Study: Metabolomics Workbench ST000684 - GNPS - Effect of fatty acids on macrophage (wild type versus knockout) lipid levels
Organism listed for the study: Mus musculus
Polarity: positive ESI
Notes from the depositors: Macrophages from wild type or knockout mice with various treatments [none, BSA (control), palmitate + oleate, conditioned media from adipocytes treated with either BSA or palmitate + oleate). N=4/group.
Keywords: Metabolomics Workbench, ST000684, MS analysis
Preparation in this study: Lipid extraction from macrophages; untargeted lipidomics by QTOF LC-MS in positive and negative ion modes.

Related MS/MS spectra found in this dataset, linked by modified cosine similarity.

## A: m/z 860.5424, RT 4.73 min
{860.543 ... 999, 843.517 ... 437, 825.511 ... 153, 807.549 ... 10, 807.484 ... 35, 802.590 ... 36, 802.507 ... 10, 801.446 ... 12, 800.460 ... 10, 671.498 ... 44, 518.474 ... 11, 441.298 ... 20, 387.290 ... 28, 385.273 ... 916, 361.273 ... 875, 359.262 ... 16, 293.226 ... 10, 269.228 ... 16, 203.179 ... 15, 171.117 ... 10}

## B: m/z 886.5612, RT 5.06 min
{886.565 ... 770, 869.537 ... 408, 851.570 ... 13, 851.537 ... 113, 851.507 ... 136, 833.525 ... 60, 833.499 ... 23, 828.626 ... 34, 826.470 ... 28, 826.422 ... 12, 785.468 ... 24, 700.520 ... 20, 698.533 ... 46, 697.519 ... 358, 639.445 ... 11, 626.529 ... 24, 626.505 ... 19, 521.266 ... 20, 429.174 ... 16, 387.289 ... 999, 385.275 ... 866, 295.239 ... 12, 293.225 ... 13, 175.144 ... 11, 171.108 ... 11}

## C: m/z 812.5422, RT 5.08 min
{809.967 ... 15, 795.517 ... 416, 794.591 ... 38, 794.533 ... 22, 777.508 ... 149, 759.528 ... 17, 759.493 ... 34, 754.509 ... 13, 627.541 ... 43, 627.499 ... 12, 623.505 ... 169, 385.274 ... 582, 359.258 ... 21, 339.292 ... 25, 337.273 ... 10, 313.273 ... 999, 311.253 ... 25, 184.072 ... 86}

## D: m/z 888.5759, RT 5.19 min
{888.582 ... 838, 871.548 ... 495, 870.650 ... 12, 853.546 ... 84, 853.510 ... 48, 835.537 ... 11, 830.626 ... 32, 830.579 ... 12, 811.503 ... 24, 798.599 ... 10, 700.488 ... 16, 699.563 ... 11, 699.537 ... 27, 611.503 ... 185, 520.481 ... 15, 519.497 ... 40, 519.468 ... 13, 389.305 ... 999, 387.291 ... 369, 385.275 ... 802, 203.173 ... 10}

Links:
A vs C: delta m/z 48.000, +C4
D vs A: delta m/z 28.033, +C2H4
B vs A: delta m/z 26.019, +C2H2

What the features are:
A: Tentative composition C48H79NO10P+.
C: The ion is C44H79NO10P+. Class: Glycerophospholipids.
D: Tentative: BMP 44:10 (C50H79O10P, [M+NH4]+). Belongs to bis(monoacylglycero)phosphate (or its isomer PG).
B: phosphatidylglycerol (or its isomer BMP); PG 44:11; C50H77O10P; [M+NH4]+. Sum composition; the individual chains are not resolved.
